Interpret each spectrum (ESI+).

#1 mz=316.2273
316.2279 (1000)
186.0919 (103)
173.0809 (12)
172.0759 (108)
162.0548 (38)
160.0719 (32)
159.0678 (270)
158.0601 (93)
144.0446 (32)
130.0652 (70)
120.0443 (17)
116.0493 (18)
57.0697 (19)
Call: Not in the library, but it fragments like 2-Nonylquinolin-4(1h)-One (CCCCCCCCCc1cc(=O)c2ccccc2[nH]1) offset by +44.0262 = +C2H4O. So [M+H]+ of C20H29NO2. The scaffold is a hypothesis. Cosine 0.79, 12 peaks. Elutes at 16.7 min.
Annotated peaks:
- 316.2279: precursor
- 186.0919: C12H12NO+
- 172.0759: C11H10NO+
- 162.0548: C9H8NO2+
- 159.0678: C10H9NO+•
- 158.0601: C10H8NO+
- 144.0446: C9H6NO+
- 130.0652: C9H8N+
- 120.0443: C7H6NO+
- 116.0493: C8H6N+

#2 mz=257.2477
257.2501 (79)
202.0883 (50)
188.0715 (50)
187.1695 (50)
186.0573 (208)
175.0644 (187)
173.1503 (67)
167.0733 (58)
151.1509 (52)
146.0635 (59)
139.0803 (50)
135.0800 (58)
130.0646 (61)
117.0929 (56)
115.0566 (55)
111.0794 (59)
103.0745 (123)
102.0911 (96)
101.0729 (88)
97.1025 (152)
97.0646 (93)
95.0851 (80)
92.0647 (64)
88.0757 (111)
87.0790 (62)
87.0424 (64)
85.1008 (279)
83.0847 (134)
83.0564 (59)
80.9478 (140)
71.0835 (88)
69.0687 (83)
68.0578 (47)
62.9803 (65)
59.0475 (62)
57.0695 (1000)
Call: Ion formula C16H33O2+; adduct and structure open. Elutes at 20.0 min.
Annotated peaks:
- 257.2501: precursor
- 187.1695: C11H23O2+ (C5H10 lost)
- 103.0745: C5H11O2+
- 97.0646: C6H9O+
- 95.0851: C7H11+
- 85.1008: C6H13+
- 83.0847: C6H11+
- 57.0695: C4H9+

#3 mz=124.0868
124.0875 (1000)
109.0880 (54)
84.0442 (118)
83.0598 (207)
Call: Ion formula C6H10N3+; adduct and structure open. Elutes at 22.4 min.
Annotated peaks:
- 124.0875: precursor
- 83.0598: C4H7N2+ (C2H3N lost)

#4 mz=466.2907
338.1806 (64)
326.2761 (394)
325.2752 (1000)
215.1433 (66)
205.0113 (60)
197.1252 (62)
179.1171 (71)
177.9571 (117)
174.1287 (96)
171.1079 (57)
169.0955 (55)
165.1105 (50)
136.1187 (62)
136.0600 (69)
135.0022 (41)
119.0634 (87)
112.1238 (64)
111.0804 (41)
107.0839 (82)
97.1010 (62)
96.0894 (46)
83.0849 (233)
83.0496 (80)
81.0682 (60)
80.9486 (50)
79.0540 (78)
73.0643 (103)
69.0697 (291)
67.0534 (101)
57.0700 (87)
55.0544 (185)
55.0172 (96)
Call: [M+H]+ of LPE 17:1, C22H44NO7P (rule-based lipid annotation). Elutes at 16.0 min.
Annotated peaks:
- 325.2752: C20H37O3+
- 215.1433: C15H19O+
- 174.1287: C12H16N+
- 136.0600: C4H10NO4+
- 111.0804: C7H11O+
- 97.1010: C7H13+
- 83.0849: C6H11+
- 83.0496: C5H7O+
- 79.0540: C6H7+
- 73.0643: C4H9O+
- 69.0697: C5H9+
- 67.0534: C5H7+
- 57.0700: C4H9+
- 55.0544: C4H7+
- 55.0172: C3H3O+

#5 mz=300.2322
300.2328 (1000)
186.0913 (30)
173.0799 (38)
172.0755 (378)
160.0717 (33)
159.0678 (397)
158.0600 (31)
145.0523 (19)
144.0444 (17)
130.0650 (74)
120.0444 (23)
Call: Ion formula C20H30NO+; adduct and structure open. Likely class: Quinolines and derivatives. Elutes at 16.8 min.
Annotated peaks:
- 300.2328: precursor
- 186.0913: C12H12NO+
- 172.0755: C11H10NO+
- 159.0678: C10H9NO+•
- 158.0600: C10H8NO+
- 144.0444: C9H6NO+
- 130.0650: C9H8N+
- 120.0444: C7H6NO+

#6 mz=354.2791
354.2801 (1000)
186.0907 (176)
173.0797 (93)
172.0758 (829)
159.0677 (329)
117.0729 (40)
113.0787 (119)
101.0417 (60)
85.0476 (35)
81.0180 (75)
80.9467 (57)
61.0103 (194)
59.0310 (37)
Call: Likely formula C24H35NO ([M+H]+, ion C24H36NO+). Likely class: Quinolines and derivatives. Elutes at 19.0 min.
Annotated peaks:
- 354.2801: precursor
- 186.0907: C12H12NO+
- 172.0758: C11H10NO+
- 159.0677: C10H9NO+•
Ranked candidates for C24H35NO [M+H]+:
- CCCCCCCCC=CCCCCCc1cc(=O)c2ccccc2[nH]1 (in silico) (14%)
- other (86%)

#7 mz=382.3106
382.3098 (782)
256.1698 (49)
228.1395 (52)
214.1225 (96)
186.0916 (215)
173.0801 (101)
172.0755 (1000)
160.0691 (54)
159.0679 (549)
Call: Likely formula C26H39NO ([M+H]+, ion C26H40NO+). Likely class: Quinolines and derivatives. Elutes at 20.4 min.
Annotated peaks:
- 382.3098: precursor
- 256.1698: C17H22NO+
- 214.1225: C14H16NO+
- 186.0916: C12H12NO+
- 172.0755: C11H10NO+
- 159.0679: C10H9NO+•
Ranked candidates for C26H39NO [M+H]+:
- CCCCCCC=CCCCCCCCCCc1cc(=O)c2ccccc2[nH]1 (in silico) (13%)
- other (87%)

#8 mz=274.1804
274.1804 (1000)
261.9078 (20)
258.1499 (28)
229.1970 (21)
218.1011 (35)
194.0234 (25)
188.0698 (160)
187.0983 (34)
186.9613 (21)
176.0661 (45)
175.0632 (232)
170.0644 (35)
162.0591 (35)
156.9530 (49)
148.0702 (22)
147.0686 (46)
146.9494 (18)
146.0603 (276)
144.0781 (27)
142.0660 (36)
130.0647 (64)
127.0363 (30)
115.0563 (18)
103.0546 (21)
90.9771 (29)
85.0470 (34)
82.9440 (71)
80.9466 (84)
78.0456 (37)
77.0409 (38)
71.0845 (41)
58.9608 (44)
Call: Likely formula C17H23NO2 ([M+H]+, ion C17H24NO2+). Elutes at 17.7 min.
Annotated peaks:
- 274.1804: precursor
- 258.1499: C16H20NO2+ (CH4 lost)
- 188.0698: C11H10NO2+ (C6H14 lost)
- 187.0983: C12H13NO+•
- 175.0632: C10H9NO2+•
- 147.0686: C9H9NO+•
- 146.0603: C9H8NO+
- 142.0660: C10H8N+
- 130.0647: C9H8N+
- 103.0546: C8H7+
- 78.0456: C6H6+•
Ranked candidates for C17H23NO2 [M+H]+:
- 3-hydroxy-2-octyl-1H-quinolin-4-one, CCCCCCCCc1nc2ccccc2c(O)c1O (in silico) (8%)
- 4-hydroxy-3-octyl-1H-quinolin-2-one, CCCCCCCCc1c(O)c2ccccc2[nH]c1=O (3%)
- other (89%)

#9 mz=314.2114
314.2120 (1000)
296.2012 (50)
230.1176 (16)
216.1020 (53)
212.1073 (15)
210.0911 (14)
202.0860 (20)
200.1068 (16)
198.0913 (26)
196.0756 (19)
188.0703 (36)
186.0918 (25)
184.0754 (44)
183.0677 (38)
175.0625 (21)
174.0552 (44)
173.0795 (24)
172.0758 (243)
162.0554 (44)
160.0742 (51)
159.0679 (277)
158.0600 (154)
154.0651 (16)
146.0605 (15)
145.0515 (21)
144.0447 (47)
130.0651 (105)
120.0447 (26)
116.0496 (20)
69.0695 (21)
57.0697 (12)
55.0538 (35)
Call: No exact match. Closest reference: a known compound, CCCCCC=CCc1c(C)c(O)c2ccccc2[n+]1[O-] ([M+H]+ 286.1802), shifted by +28.0313 (+C2H4). Likely C20H27NO2, observed as [M+H]+. The formula is firmer than the structure. Elutes at 15.6 min.
Annotated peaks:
- 314.2120: precursor
- 296.2012: C20H26NO+ (H2O lost)
- 230.1176: C14H16NO2+ (C6H12 lost)
- 216.1020: C13H14NO2+ (C7H14 lost)
- 212.1073: C14H14NO+
- 202.0860: C12H12NO2+
- 200.1068: C13H14NO+
- 198.0913: C13H12NO+
- 188.0703: C11H10NO2+
- 186.0918: C12H12NO+
- 184.0754: C12H10NO+
- 183.0677: C12H9NO+•
- 174.0552: C10H8NO2+
- 172.0758: C11H10NO+
- 162.0554: C9H8NO2+
- 159.0679: C10H9NO+•
- 158.0600: C10H8NO+
- 146.0605: C9H8NO+
- 144.0447: C9H6NO+
- 130.0651: C9H8N+
- 120.0447: C7H6NO+
- 116.0496: C8H6N+

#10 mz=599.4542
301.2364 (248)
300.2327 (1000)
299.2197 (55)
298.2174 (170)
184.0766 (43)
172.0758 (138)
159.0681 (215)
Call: Ion formula C40H59N2O2+; adduct and structure open. Likely class: Quinolines and derivatives. Elutes at 16.8 min.
Annotated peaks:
- 300.2327: C20H30NO+
- 298.2174: C20H28NO+
- 184.0766: C12H10NO+
- 172.0758: C11H10NO+
- 159.0681: C10H9NO+•

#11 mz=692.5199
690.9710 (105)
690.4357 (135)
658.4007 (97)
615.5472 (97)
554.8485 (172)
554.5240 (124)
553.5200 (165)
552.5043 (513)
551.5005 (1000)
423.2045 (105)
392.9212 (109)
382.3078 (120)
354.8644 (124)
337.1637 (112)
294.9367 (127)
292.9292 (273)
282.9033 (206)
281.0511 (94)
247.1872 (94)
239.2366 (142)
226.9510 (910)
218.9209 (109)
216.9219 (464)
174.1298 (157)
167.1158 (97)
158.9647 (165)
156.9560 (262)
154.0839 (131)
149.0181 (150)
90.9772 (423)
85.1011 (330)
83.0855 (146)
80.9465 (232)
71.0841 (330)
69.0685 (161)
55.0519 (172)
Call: Level 3: PE 32:0 | C37H74NO8P | [M+H]+. Elutes at 20.5 min.
Annotated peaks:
- 553.5200: C35H69O4+
- 382.3078: C19H45NO4P+
- 239.2366: C16H31O+
- 156.9560: C4NO4P+•
- 85.1011: C6H13+
- 83.0855: C6H11+

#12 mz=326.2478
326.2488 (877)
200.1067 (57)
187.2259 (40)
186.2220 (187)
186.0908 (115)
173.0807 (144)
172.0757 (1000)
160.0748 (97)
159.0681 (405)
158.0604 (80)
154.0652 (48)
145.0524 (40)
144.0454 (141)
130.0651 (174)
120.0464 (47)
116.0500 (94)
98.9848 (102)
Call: Likely formula C22H31NO ([M+H]+, ion C22H32NO+). Likely class: Quinolines and derivatives. Elutes at 17.4 min.
Annotated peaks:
- 326.2488: precursor
- 200.1067: C13H14NO+
- 186.0908: C12H12NO+
- 172.0757: C11H10NO+
- 159.0681: C10H9NO+•
- 158.0604: C10H8NO+
- 154.0652: C11H8N+
- 144.0454: C9H6NO+
- 130.0651: C9H8N+
- 116.0500: C8H6N+
Ranked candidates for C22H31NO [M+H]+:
- 2-[(E)-tridec-4-enyl]-1H-quinolin-4-one, CCCCCCCCC=CCCCc1cc(=O)c2ccccc2[nH]1 (30%)
- other (70%)

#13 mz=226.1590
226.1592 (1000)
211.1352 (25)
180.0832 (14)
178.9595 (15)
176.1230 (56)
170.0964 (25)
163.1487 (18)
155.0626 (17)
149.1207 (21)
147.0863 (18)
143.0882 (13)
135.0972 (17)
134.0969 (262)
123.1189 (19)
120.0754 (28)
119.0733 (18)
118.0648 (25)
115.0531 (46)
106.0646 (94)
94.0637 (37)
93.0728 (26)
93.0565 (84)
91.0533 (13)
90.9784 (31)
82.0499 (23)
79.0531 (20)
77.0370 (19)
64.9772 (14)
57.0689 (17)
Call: Ion formula C16H20N+; adduct and structure open. Likely class: Benzene and substituted derivatives. Elutes at 17.3 min.
Annotated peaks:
- 226.1592: precursor
- 170.0964: C12H12N+ (C4H8 lost)
- 134.0969: C9H12N+ (C7H8 lost)
- 118.0648: C8H8N+
- 106.0646: C7H8N+
- 93.0565: C6H7N+•

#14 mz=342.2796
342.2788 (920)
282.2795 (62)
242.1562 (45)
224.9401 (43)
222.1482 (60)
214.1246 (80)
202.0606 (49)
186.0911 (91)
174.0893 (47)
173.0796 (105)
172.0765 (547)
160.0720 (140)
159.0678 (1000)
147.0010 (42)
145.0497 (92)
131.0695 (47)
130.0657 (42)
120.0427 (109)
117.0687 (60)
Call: Likely formula C23H35NO ([M+H]+, ion C23H36NO+). Likely class: Quinolines and derivatives. Elutes at 19.4 min.
Annotated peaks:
- 342.2788: precursor
- 186.0911: C12H12NO+
- 172.0765: C11H10NO+
- 159.0678: C10H9NO+•
- 130.0657: C9H8N+
Ranked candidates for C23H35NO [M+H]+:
- 2-tetradecyl-1H-quinolin-4-one, CCCCCCCCCCCCCCc1cc(=O)c2ccccc2[nH]1 (in silico) (11%)
- CC(C)CCCCCCCCCCCc1cc(=O)c2ccccc2[nH]1 (in silico) (4%)
- other (85%)

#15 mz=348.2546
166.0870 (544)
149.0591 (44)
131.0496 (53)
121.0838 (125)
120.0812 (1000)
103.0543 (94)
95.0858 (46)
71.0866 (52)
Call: Ion formula C21H34NO3+; adduct and structure open. Likely class: Carboxylic acids and derivatives. Elutes at 17.0 min.
Annotated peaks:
- 166.0870: C9H12NO2+
- 149.0591: C9H9O2+
- 131.0496: C9H7O+
- 120.0812: C8H10N+
- 103.0543: C8H7+
- 95.0858: C7H11+

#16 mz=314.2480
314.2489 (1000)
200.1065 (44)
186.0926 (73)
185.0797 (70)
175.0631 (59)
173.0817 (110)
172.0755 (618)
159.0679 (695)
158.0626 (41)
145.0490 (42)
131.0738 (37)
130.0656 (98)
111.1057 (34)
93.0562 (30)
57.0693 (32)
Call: Likely formula C21H31NO ([M+H]+, ion C21H32NO+). Likely class: Quinolines and derivatives. Elutes at 17.6 min.
Annotated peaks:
- 314.2489: precursor
- 200.1065: C13H14NO+
- 172.0755: C11H10NO+
- 159.0679: C10H9NO+•
- 130.0656: C9H8N+
- 57.0693: C4H9+
Ranked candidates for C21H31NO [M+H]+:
- 2-Dodecyl-1H-quinolin-4-one, CCCCCCCCCCCCc1cc(=O)c2ccccc2[nH]1 (30%)
- CC(C)CCCCCCCCCc1cc(=O)c2ccccc2[nH]1 (in silico) (4%)
- 2-dodecan-2-yl-1H-quinolin-4-one, CCCCCCCCCCC(C)c1cc(=O)c2ccccc2[nH]1 (3%)
- other (63%)

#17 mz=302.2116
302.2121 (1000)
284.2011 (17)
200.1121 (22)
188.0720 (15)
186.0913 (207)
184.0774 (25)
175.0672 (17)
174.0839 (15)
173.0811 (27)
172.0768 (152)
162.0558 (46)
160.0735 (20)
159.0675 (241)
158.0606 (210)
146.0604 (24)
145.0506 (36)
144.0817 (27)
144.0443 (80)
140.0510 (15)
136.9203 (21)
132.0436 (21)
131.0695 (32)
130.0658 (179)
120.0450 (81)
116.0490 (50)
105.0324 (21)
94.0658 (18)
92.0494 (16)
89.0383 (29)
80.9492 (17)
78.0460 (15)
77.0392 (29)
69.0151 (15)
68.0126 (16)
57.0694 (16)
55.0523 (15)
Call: Likely formula C19H27NO2 ([M+H]+, ion C19H28NO2+). Likely class: Quinolines and derivatives. Elutes at 15.8 min.
Annotated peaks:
- 302.2121: precursor
- 284.2011: C19H26NO+ (H2O lost)
- 186.0913: C12H12NO+
- 172.0768: C11H10NO+
- 162.0558: C9H8NO2+
- 159.0675: C10H9NO+•
- 158.0606: C10H8NO+
- 146.0604: C9H8NO+
- 144.0817: C10H10N+
- 144.0443: C9H6NO+
- 132.0436: C8H6NO+
- 130.0658: C9H8N+
- 120.0450: C7H6NO+
- 116.0490: C8H6N+
- 94.0658: C6H8N+
- 92.0494: C6H6N+
- 89.0383: C7H5+
- 77.0392: C6H5+
- 68.0126: C3H2NO+
- 57.0694: C4H9+
Ranked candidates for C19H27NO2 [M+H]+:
- 2-decyl-1-hydroxyquinolin-4-one, CCCCCCCCCCc1cc(=O)c2ccccc2n1O (in silico) (11%)
- other (89%)

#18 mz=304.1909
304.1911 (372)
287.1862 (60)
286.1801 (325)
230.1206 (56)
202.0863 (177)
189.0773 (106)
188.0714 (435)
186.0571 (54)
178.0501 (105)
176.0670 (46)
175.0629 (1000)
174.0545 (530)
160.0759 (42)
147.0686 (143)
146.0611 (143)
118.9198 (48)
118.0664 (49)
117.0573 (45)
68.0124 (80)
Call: Ion formula C18H26NO3+; adduct and structure open. Likely class: Quinolines and derivatives. Elutes at 16.4 min.
Annotated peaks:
- 304.1911: precursor
- 286.1801: C18H24NO2+ (H2O lost)
- 202.0863: C12H12NO2+
- 188.0714: C11H10NO2+
- 178.0501: C9H8NO3+
- 175.0629: C10H9NO2+•
- 174.0545: C10H8NO2+
- 160.0759: C10H10NO+
- 147.0686: C9H9NO+•
- 146.0611: C9H8NO+
- 68.0124: C3H2NO+

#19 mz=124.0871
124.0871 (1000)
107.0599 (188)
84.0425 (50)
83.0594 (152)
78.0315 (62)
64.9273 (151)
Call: Ion formula C6H10N3+; adduct and structure open. Elutes at 23.5 min.
Annotated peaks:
- 124.0871: precursor
- 107.0599: C6H7N2+ (NH3 lost)
- 83.0594: C4H7N2+ (C2H3N lost)

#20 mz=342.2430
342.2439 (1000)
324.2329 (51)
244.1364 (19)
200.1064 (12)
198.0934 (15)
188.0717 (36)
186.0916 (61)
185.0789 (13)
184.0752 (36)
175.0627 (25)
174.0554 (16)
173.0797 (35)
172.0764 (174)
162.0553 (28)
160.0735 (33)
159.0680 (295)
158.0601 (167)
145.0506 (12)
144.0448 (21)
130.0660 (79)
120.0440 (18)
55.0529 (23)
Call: Likely formula C22H31NO2 ([M+H]+, ion C22H32NO2+). Likely class: Quinolines and derivatives. Elutes at 17.1 min.
Annotated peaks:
- 342.2439: precursor
- 324.2329: C22H30NO+ (H2O lost)
- 200.1064: C13H14NO+
- 188.0717: C11H10NO2+
- 186.0916: C12H12NO+
- 184.0752: C12H10NO+
- 174.0554: C10H8NO2+
- 172.0764: C11H10NO+
- 162.0553: C9H8NO2+
- 159.0680: C10H9NO+•
- 158.0601: C10H8NO+
- 144.0448: C9H6NO+
- 130.0660: C9H8N+
- 120.0440: C7H6NO+

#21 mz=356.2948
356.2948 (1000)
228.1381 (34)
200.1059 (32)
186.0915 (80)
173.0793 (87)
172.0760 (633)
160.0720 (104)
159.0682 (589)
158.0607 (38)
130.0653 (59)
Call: Likely formula C24H37NO ([M+H]+, ion C24H38NO+). Elutes at 20.2 min.
Annotated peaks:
- 356.2948: precursor
- 228.1381: C15H18NO+
- 186.0915: C12H12NO+
- 172.0760: C11H10NO+
- 159.0682: C10H9NO+•
- 158.0607: C10H8NO+
- 130.0653: C9H8N+
Ranked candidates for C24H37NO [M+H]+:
- CCCCCCCCCCCCCCCc1cc(=O)c2ccccc2[nH]1 (in silico) (16%)
- other (84%)

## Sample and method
Species: Pseudomonas aeruginosa
MS platform: timsTOF Pro
Time: grown to OD600 about 2
Extract: methanol
Material: bacterial cell pellet
Method: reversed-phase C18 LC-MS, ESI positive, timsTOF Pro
Strain: isolate F2030
Medium: LB medium
Title: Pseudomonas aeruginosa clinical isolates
